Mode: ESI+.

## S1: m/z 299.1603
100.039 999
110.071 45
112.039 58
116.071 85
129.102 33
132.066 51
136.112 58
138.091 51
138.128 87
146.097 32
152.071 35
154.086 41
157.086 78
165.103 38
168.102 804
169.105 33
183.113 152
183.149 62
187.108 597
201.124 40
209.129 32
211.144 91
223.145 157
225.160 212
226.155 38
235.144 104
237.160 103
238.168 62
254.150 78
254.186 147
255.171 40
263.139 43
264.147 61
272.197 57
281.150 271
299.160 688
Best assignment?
Composition C14H23N2O5+; not identified further. Estimated probability 0.94. Elutes at 0.8 min.
Assigned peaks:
m/z 299.160 precursor
m/z 281.150 C14H21N2O4+ (loss of H2O)
m/z 263.139 C14H19N2O3+ (loss of 2 H2O)
m/z 237.160 C13H21N2O2+ (loss of CH2O3)
m/z 235.144 C13H19N2O2+ (loss of CH2O2 + H2O)
m/z 225.160 C12H21N2O2+ (loss of C2H2O3)
m/z 223.145 C12H19N2O2+ (loss of C2H4O3)
m/z 211.144 C11H19N2O2+ (loss of C3H4O3)
m/z 187.108 C8H15N2O3+
m/z 183.149 C10H19N2O+
m/z 183.113 C9H15N2O2+
m/z 168.102 C9H14NO2+
m/z 157.086 C8H13O3+
m/z 154.086 C8H12NO2+
m/z 138.128 C9H16N+
m/z 138.091 C8H12NO+
m/z 136.112 C9H14N+
m/z 132.066 C5H10NO3+
m/z 116.071 C5H10NO2+
m/z 112.039 C5H6NO2+
m/z 100.039 C4H6NO2+

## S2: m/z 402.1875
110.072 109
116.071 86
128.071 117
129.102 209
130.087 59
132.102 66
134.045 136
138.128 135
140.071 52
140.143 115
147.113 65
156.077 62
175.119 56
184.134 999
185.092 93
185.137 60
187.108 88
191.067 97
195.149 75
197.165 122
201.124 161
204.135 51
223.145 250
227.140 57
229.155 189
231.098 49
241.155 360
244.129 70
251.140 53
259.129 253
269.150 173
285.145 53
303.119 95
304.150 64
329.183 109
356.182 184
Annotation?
Ion C17H28N3O8+, likely [M+H]+ of C17H27N3O8; structure open. Estimated probability 0.71. Elutes at 1.8 min.
Assigned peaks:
m/z 356.182 C16H26N3O6+ (loss of CH2O2)
m/z 329.183 C16H27NO6+•
m/z 304.150 C12H22N3O6+ (loss of C5H6O2)
m/z 303.119 C12H19N2O7+ (loss of C5H9NO)
m/z 285.145 C13H21N2O5+
m/z 269.150 C13H21N2O4+
m/z 259.129 C11H19N2O5+
m/z 251.140 C13H19N2O3+
m/z 244.129 C10H18N3O4+
m/z 241.155 C12H21N2O3+
m/z 231.098 C9H15N2O5+
m/z 229.155 C11H21N2O3+
m/z 227.140 C11H19N2O3+
m/z 223.145 C12H19N2O2+
m/z 204.135 C8H18N3O3+
m/z 197.165 C11H21N2O+
m/z 195.149 C11H19N2O+
m/z 191.067 C6H11N2O5+
m/z 187.108 C8H15N2O3+
m/z 185.092 C8H13N2O3+
m/z 184.134 C10H18NO2+
m/z 156.077 C6H10N3O2+
m/z 147.113 C6H15N2O2+
m/z 140.143 C9H18N+
m/z 140.071 C7H10NO2+
m/z 138.128 C9H16N+
m/z 134.045 C4H8NO4+
m/z 132.102 C6H14NO2+
m/z 130.087 C6H12NO2+
m/z 129.102 C6H13N2O+
m/z 128.071 C6H10NO2+
m/z 116.071 C5H10NO2+
m/z 110.072 C5H8N3+

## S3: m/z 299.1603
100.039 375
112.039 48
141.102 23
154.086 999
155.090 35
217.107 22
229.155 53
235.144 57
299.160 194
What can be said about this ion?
Ion C14H23N2O5+, likely [M+H]+ of C14H22N2O5; structure open. Class: Carboxylic acids and derivatives. Estimated probability 0.74. Elutes at 1.3 min.
Assigned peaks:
m/z 299.160 precursor
m/z 235.144 C13H19N2O2+ (loss of CH2O2 + H2O)
m/z 229.155 C11H21N2O3+ (loss of C3H2O2)
m/z 154.086 C8H12NO2+
m/z 112.039 C5H6NO2+
m/z 100.039 C4H6NO2+

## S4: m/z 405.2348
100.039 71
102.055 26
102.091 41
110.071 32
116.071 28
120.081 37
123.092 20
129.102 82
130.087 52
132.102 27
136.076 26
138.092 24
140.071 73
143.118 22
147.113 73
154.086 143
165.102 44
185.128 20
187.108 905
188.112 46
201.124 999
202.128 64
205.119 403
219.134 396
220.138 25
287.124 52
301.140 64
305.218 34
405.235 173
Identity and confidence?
Ion C17H33N4O7+, likely [M+H]+ of C17H32N4O7; structure open. Estimated probability 0.99. Elutes at 1.5 min.
Structure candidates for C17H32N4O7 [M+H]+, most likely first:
NCCCCCN(O)C(=O)CCC(=O)NCCCCN(O)C(=O)CCC(=O)O (in silico): 0.06
NCCCCN(O)C(=O)CCC(=O)NCCCCCN(O)C(=O)CCC(=O)O (in silico): 0.04
not listed: 0.90
Assigned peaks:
m/z 405.235 precursor
m/z 301.140 C13H21N2O6+
m/z 287.124 C12H19N2O6+
m/z 219.134 C9H19N2O4+
m/z 205.119 C8H17N2O4+
m/z 187.108 C8H15N2O3+
m/z 165.102 C9H13N2O+
m/z 154.086 C8H12NO2+
m/z 147.113 C6H15N2O2+
m/z 140.071 C7H10NO2+
m/z 130.087 C6H12NO2+
m/z 129.102 C6H13N2O+
m/z 102.091 C5H12NO+
m/z 100.039 C4H6NO2+

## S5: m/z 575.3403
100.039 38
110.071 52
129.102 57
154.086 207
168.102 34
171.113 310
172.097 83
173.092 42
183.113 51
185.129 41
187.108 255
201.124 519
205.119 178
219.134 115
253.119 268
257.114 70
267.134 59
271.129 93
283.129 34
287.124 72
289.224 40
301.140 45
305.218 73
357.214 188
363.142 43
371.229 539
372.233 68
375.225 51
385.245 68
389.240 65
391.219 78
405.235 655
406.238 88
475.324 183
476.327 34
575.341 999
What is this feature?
Composition C25H47N6O9+; not identified further. Another ion of the same compound would help confirm this. Estimated probability 0.92. Elutes at 1.9 min.
Assigned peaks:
m/z 575.341 precursor
m/z 475.324 C21H43N6O6+
m/z 405.235 C17H33N4O7+
m/z 391.219 C16H31N4O7+
m/z 389.240 C17H33N4O6+
m/z 385.245 C18H33N4O5+
m/z 375.225 C16H31N4O6+
m/z 371.229 C17H31N4O5+
m/z 357.214 C16H29N4O5+
m/z 305.218 C13H29N4O4+
m/z 301.140 C13H21N2O6+
m/z 289.224 C13H29N4O3+
m/z 287.124 C12H19N2O6+
m/z 283.129 C13H19N2O5+
m/z 271.129 C12H19N2O5+
m/z 267.134 C13H19N2O4+
m/z 257.114 C11H17N2O5+
m/z 253.119 C12H17N2O4+
m/z 219.134 C9H19N2O4+
m/z 205.119 C8H17N2O4+
m/z 187.108 C8H15N2O3+
m/z 185.129 C9H17N2O2+
m/z 183.113 C9H15N2O2+
m/z 173.092 C7H13N2O3+
m/z 172.097 C8H14NO3+
m/z 171.113 C8H15N2O2+
m/z 168.102 C9H14NO2+
m/z 154.086 C8H12NO2+
m/z 129.102 C6H13N2O+
m/z 110.071 C5H8N3+
m/z 100.039 C4H6NO2+

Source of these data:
Species: Streptomyces sp. CF124
MS platform: Q Exactive
Sample: extract: methanol-water (1:1); medium: R2A; strain: Streptomyces sp. CF124; material: culture supernatant; method: C18 reverse phase, positive mode, Q Exactive
Data set: Populus trees 153 microbial isolates
